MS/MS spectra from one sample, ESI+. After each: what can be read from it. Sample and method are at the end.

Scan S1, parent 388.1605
(370.1624, 6)
(288.1297, 4)
(287.1254, 61)
(269.1146, 4)
(268.1306, 8)
(249.0605, 30) "C9H13O8+"
(231.0499, 62) "C9H11O7+"
(227.1632, 4)
(209.1533, 9) "C13H21O2+"
(209.1177, 6) "C12H17O3+"
(191.1431, 16) "C13H19O+"
(173.1328, 20) "C13H17+"
(147.1167, 7) "C11H15+"
(145.1014, 5) "C11H13+"
(145.0496, 70) "C6H9O4+"
(143.0860, 4) "C11H11+"
(142.0475, 36)
(133.1015, 7) "C10H13+"
(131.0858, 8) "C10H11+"
(127.0391, 100) "C6H7O3+"
(121.1012, 5) "C9H13+"
(119.0859, 7) "C9H11+"
(109.0651, 5) "C7H9O+"
(109.0287, 9) "C6H5O2+"
(107.0859, 5) "C8H11+"
(105.0702, 17) "C8H9+"
(105.0186, 23) "C3H5O4+"
(99.0446, 30) "C5H7O2+"
(97.0289, 70) "C5H5O2+"
(87.0447, 5) "C4H7O2+"
(87.0083, 33) "C3H3O3+"
(85.0290, 53) "C4H5O2+"
(81.0342, 29) "C5H5O+"
(71.0498, 9) "C4H7O+"
(69.0343, 47) "C4H5O+"
(57.0344, 6) "C3H5O+"
Likely formula C17H22O9 ([M+NH4]+, ion C17H26NO9+). Estimated probability 0.95. Collision energy 27.5.
Chance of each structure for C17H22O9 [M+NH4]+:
  O=C(O)CC(=O)OCC1OC(OCCc2ccccc2)C(O)C(O)C1O (in silico) (0.19)
  other (0.81)

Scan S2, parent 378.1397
(199.0961, 7) "C10H15O4+"
(199.0602, 100) "C9H11O5+"
(181.0856, 7) "C10H13O3+"
(181.0496, 19) "C9H9O4+"
(155.0704, 29) "C8H11O3+"
(153.0546, 9) "C8H9O3+"
(145.0497, 5) "C6H9O4+"
(141.0551, 4) "C7H9O3+"
(140.0468, 64) "C7H8O3+•"
(139.0390, 3)
(137.0600, 5) "C8H9O2+"
(137.0234, 4)
(127.0389, 4)
(123.0444, 12) "C7H7O2+"
(119.0860, 5) "C9H11+"
(97.0291, 6) "C5H5O2+"
(95.0497, 22) "C6H7O+"
(85.0291, 19) "C4H5O2+"
(81.0341, 3)
(69.0343, 6) "C4H5O+"
[M+NH4]+ of C15H20O10: Glucosyringic acid, COc1cc(C(=O)O)cc(OC)c1OC1OC(CO)C(O)C(O)C1O, or an isomer much like it. Estimated probability 0.91. Collision energy 27.5.
Chance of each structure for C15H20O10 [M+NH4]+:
  Glucosyringic acid, COc1cc(C(=O)O)cc(OC)c1OC1OC(CO)C(O)C(O)C1O (0.39)
  Benzoic acid + 1O, 2MeO, O-Hex, COc1cc(C(=O)OC2OC(CO)C(O)C(O)C2O)cc(OC)c1O (0.12)
  other (0.49)

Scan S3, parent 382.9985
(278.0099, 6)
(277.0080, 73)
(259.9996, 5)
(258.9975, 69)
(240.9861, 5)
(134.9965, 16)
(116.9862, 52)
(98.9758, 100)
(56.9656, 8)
Unassigned. Collision energy 27.5.

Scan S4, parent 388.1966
(209.1176, 8) "C12H17O3+"
(191.1069, 6) "C12H15O2+"
(137.0599, 4) "C8H9O2+"
(132.0891, 4)
(131.0857, 93) "C10H11+"
(91.0548, 100) "C7H7+"
(85.0291, 3)
Likely formula C18H26O8 ([M+NH4]+, ion C18H30NO8+). Estimated probability 0.99. Collision energy 27.5.
Chance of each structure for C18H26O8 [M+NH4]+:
  CC(=O)OC(C)C(Cc1ccccc1)OC1OC(CO)C(O)C(O)C1O (in silico) (0.05)
  CC(=O)OC(CCc1ccccc1)COC1OC(CO)C(O)C(O)C1O (in silico) (0.03)
  O=C(O)CC(CCCc1ccccc1)OC1OC(CO)C(O)C(O)C1O (in silico) (0.03)
  other (0.89)

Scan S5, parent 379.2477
(379.2487, 4) "precursor"
(338.2405, 9)
(337.2372, 100) "C20H33O4+"
(305.2112, 17) "C19H29O3+"
(287.2004, 10) "C19H27O2+"
(203.1067, 5) "C13H15O2+"
(189.0911, 13) "C12H13O2+"
(175.0754, 13) "C11H11O2+"
(163.0755, 18) "C10H11O2+"
(161.0599, 7) "C10H9O2+"
(153.0548, 9) "C8H9O3+"
(149.0598, 28) "C9H9O2+"
(137.0598, 14) "C8H9O2+"
(123.0443, 89) "C7H7O2+"
(109.1015, 3)
(99.0810, 18) "C6H11O+"
(95.0861, 5) "C7H11+"
(95.0497, 4)
(83.0862, 4) "C6H11+"
(81.0706, 8) "C6H9+"
(71.0863, 27) "C5H11+"
(69.0707, 4)
(67.0551, 8) "C5H7+"
(55.0551, 4)
Likely formula C22H34O5 ([M+H]+, ion C22H35O5+). Estimated probability 0.94. Collision energy 27.5.

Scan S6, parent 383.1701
(383.1698, 48) "precursor"
(222.1208, 4)
(221.1172, 62) "C13H17O3+"
(166.0579, 4)
(165.0547, 100) "C9H9O3+"
(155.0702, 10) "C8H11O3+"
Tentative composition C19H27O8+. Estimated probability 0.81. Collision energy 27.5.

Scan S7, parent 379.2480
(361.2372, 61) "C22H33O4+"
(344.2304, 10)
(343.2268, 100) "C22H31O3+"
(333.2426, 9) "C21H33O3+"
(319.2265, 26) "C20H31O3+"
(317.2107, 10) "C20H29O3+"
(301.2161, 22) "C20H29O2+"
(281.1747, 10) "C16H25O4+"
(237.1849, 21) "C15H25O2+"
(231.1015, 19)
(203.1068, 17) "C13H15O2+"
(189.0910, 26) "C12H13O2+"
(175.1118, 12) "C12H15O+"
(175.0754, 27) "C11H11O2+"
(173.0960, 10) "C12H13O+"
(161.0960, 13) "C11H13O+"
(155.0339, 9) "C7H7O4+"
(151.0753, 8) "C9H11O2+"
(149.0599, 10) "C9H9O2+"
(147.0806, 9) "C10H11O+"
(143.0855, 7) "C11H11+"
(137.0232, 7) "C7H5O3+"
(135.0804, 9) "C9H11O+"
(133.0648, 7) "C9H9O+"
(129.0702, 8) "C10H9+"
(125.0598, 19) "C7H9O2+"
(105.0702, 11) "C8H9+"
(97.0653, 15) "C6H9O+"
(93.0705, 7) "C7H9+"
(91.0548, 11) "C7H7+"
(85.0291, 12) "C4H5O2+"
(81.0705, 9) "C6H9+"
(79.0549, 8) "C6H7+"
(69.0707, 14) "C5H9+"
(67.0551, 8) "C5H7+"
(55.0551, 9) "C4H7+"
Ion formula C22H35O5+; adduct and structure open. Estimated probability 0.99. Collision energy 27.5.

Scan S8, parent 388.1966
(209.1172, 19) "C12H17O3+"
(192.1103, 5)
(191.1066, 100) "C12H15O2+"
(176.0832, 5)
(163.1118, 3)
(163.0748, 3)
(162.0677, 4)
(137.0598, 5) "C8H9O2+"
(127.0389, 3)
(121.0650, 6) "C8H9O+"
(85.0654, 3)
(85.0291, 5) "C4H5O2+"
(57.0708, 5) "C4H9+"
Likely formula C18H26O8 ([M+NH4]+, ion C18H30NO8+). Estimated probability 0.98. Collision energy 27.5.

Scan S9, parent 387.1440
(387.1437, 32) "precursor"
(357.1326, 10) "C20H21O6+"
(235.0961, 3)
(191.0702, 44) "C11H11O3+"
(181.0496, 25) "C9H9O4+"
(173.0603, 4) "C11H9O2+"
(167.0704, 14) "C9H11O3+"
(163.0753, 12) "C10H11O2+"
(151.0391, 32) "C8H7O3+"
(148.0520, 8)
(137.0598, 100) "C8H9O2+"
(131.0493, 11) "C9H7O+"
(122.0365, 7)
(103.0547, 12) "C8H7+"
Ion formula C21H23O7+; adduct and structure open. Estimated probability 1.00. Collision energy 27.5.

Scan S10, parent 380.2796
(349.2368, 8) "C21H33O4+"
(338.9672, 11)
(328.2350, 6)
(327.2315, 62) "C22H31O2+"
(292.9844, 7)
(274.9739, 13)
(245.1538, 7)
(229.1222, 22)
(217.1224, 6)
(216.1133, 8)
(215.1068, 22)
(205.1221, 4) "C13H17O2+"
(203.1063, 8) "C13H15O2+"
(189.1636, 9) "C14H21+"
(189.0911, 7) "C12H13O2+"
(187.0755, 12) "C12H11O2+"
(175.0756, 16) "C11H11O2+"
(173.1537, 8) "C10H21O2+"
(165.1637, 5) "C12H21+"
(163.0749, 15) "C10H11O2+"
(137.0597, 100) "C8H9O2+"
(123.1168, 4) "C9H15+"
(109.1013, 15) "C8H13+"
(107.0494, 5) "C7H7O+"
(98.9758, 11)
(95.0861, 29) "C7H11+"
(93.0703, 4) "C7H9+"
(91.0548, 4) "C7H7+"
(83.0862, 5) "C6H11+"
(81.0706, 25) "C6H9+"
(79.0548, 9) "C6H7+"
(69.0706, 12) "C5H9+"
(67.0549, 23) "C5H7+"
(59.0500, 30) "C3H7O+"
(57.0706, 5) "C4H9+"
(55.0550, 11) "C4H7+"
Likely formula C22H34O4 ([M+NH4]+, ion C22H38NO4+). Estimated probability 0.92. Collision energy 27.5.

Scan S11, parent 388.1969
(210.1208, 5)
(209.1173, 100) "C12H17O3+"
(192.1100, 5)
(191.1068, 89) "C12H15O2+"
(176.0829, 4)
(163.1119, 4)
(151.0755, 30) "C9H11O2+"
(137.0596, 5) "C8H9O2+"
(131.0859, 4) "C10H11+"
(127.0392, 4) "C6H7O3+"
(105.0188, 4)
(85.0654, 9) "C5H9O+"
(85.0290, 7) "C4H5O2+"
Ion formula C18H30NO8+; adduct and structure open. Estimated probability 1.00. Collision energy 27.5.

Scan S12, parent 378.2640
(378.2649, 14) "precursor"
(361.2377, 4)
(360.2545, 4) "C22H34NO3+"
(319.2270, 8) "C20H31O3+"
(301.2160, 23) "C20H29O2+"
(203.1065, 5) "C13H15O2+"
(195.1234, 4)
(191.1071, 4)
(189.0912, 5) "C12H13O2+"
(175.0757, 4)
(165.0547, 54) "C9H9O3+"
(161.0592, 7) "C10H9O2+"
(149.0597, 5) "C9H9O2+"
(133.0862, 4)
(129.0187, 4) "C5H5O4+"
(123.0443, 100) "C7H7O2+"
(97.1017, 4)
(89.0602, 10)
(85.1018, 4) "C6H13+"
(83.0863, 4)
(71.0864, 8) "C5H11+"
(69.0707, 5) "C5H9+"
(57.0708, 11) "C4H9+"
(55.0551, 4) "C4H7+"
Ion formula C22H36NO4+; adduct and structure open. Estimated probability 1.00. Collision energy 27.5.

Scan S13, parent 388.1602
(273.0947, 5)
(210.0842, 5)
(209.0808, 100) "C11H13O4+"
(191.0702, 28) "C11H11O3+"
(163.0754, 22) "C10H11O2+"
(150.0631, 3)
(149.0598, 71) "C9H9O2+"
(147.0441, 4)
(123.0443, 15) "C7H7O2+"
(121.0653, 5) "C8H9O+"
(121.0286, 11) "C7H5O2+"
Likely formula C17H22O9 ([M+NH4]+, ion C17H26NO9+). Estimated probability 0.99. Collision energy 27.5.
Chance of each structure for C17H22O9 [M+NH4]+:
  O=C1CCC(Cc2cc(O)cc(OC3OC(CO)C(O)C(O)C3O)c2)O1 (in silico) (0.07)
  O=C1CCC(Cc2ccc(O)cc2OC2OC(CO)C(O)C(O)C2O)O1 (in silico) (0.03)
  other (0.90)

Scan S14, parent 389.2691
(389.2682, 11) "precursor"
(371.2572, 5) "C24H35O3+"
(347.2582, 29) "C22H35O3+"
(345.2437, 5) "C22H33O3+"
(329.2479, 4) "C22H33O2+"
(315.2316, 4) "C21H31O2+"
(235.0965, 29) "C13H15O4+"
(221.0804, 7) "C12H13O4+"
(207.1025, 3)
(205.0857, 8) "C12H13O3+"
(195.0655, 9) "C10H11O4+"
(193.0860, 100) "C11H13O3+"
(191.0703, 5) "C11H11O3+"
(179.0703, 50) "C10H11O3+"
(177.0550, 4)
(175.0757, 5) "C11H11O2+"
(173.0597, 4)
(163.0757, 5) "C10H11O2+"
(161.0597, 32) "C10H9O2+"
(159.0442, 6) "C10H7O2+"
(153.0546, 46) "C8H9O3+"
(151.0753, 4)
(149.0599, 3)
(147.0439, 17) "C9H7O2+"
(137.0599, 3)
(133.0650, 10) "C9H9O+"
(125.0598, 11) "C7H9O2+"
(119.0494, 7) "C8H7O+"
(115.0547, 4)
(107.0495, 4) "C7H7O+"
(95.0860, 5) "C7H11+"
(91.0547, 5) "C7H7+"
(81.0707, 7) "C6H9+"
(69.0707, 5) "C5H9+"
(67.0551, 6) "C5H7+"
(55.0551, 5) "C4H7+"
Ion formula C24H37O4+; adduct and structure open. Estimated probability 0.99. Collision energy 27.5.

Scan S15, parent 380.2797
(363.3102, 5)
(363.2525, 8) "C22H35O4+"
(322.2455, 10)
(321.2423, 100) "C20H33O3+"
(195.1227, 5)
(177.0912, 4) "C11H13O2+"
(137.0598, 19) "C8H9O2+"
(125.0599, 8) "C7H9O2+"
(99.0809, 13) "C6H11O+"
(95.0859, 4)
(89.0603, 6)
(83.0861, 3)
(81.0706, 4) "C6H9+"
(71.0863, 21) "C5H11+"
(57.0708, 7) "C4H9+"
(55.0551, 4)
Likely formula C22H34O4 ([M+NH4]+, ion C22H38NO4+). Estimated probability 0.98. Collision energy 27.5.

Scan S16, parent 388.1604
(210.0844, 4)
(209.0809, 100) "C11H13O4+"
(191.0702, 29) "C11H11O3+"
(163.0755, 19) "C10H11O2+"
(149.0598, 71) "C9H9O2+"
(123.0443, 14) "C7H7O2+"
(121.0652, 4) "C8H9O+"
Likely formula C17H22O9 ([M+NH4]+, ion C17H26NO9+). Likely class: Organooxygen compounds. Estimated probability 0.99. Collision energy 27.5.
Chance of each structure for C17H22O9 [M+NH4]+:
  O=C1CCC(Cc2cc(O)cc(OC3OC(CO)C(O)C(O)C3O)c2)O1 (in silico) (0.07)
  O=C1CCC(Cc2ccc(O)cc2OC2OC(CO)C(O)C(O)C2O)O1 (in silico) (0.03)
  other (0.90)

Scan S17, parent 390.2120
(193.1223, 66) "C12H17O2+"
(137.0597, 100) "C8H9O2+"
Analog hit: Dihydroconiferin | COc1cc(CCCO)ccc1OC1OC(CO)C(O)C(O)C1O | [M+NH4]+ | delta +28.0313 | +C2H4. So [M+NH4]+ of C18H28O8. The scaffold is a hypothesis. Collision energy 27.5.

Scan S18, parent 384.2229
(238.0530, 11)
(222.1351, 5)
(222.0455, 7)
(221.0416, 4)
(186.0455, 9)
(185.0421, 12)
(170.1257, 4)
(169.1224, 100) "C10H17O2+"
(151.1118, 54) "C10H15O+"
(133.1011, 3)
(127.1124, 5) "C8H15O+"
(123.1171, 17) "C9H15+"
(113.0601, 3)
(109.1016, 10) "C8H13+"
(107.0858, 13) "C8H11+"
(99.0813, 6) "C6H11O+"
(97.0652, 9) "C6H9O+"
(85.0289, 11) "C4H5O2+"
(83.0498, 18) "C5H7O+"
(81.0706, 56) "C6H9+"
(79.0548, 9) "C6H7+"
(71.0499, 19) "C4H7O+"
(69.0706, 4)
(69.0343, 4)
(67.0551, 4)
(55.0551, 31) "C4H7+"
Likely formula C16H30O9 ([M+NH4]+, ion C16H34NO9+). Estimated probability 0.98. Collision energy 27.5.

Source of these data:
Organism listed for the study: Ardisia japonica
Instrument: Q Exactive
Study: Reference metabolome of Ardisia japonica, several tissues, redundant spectra removed
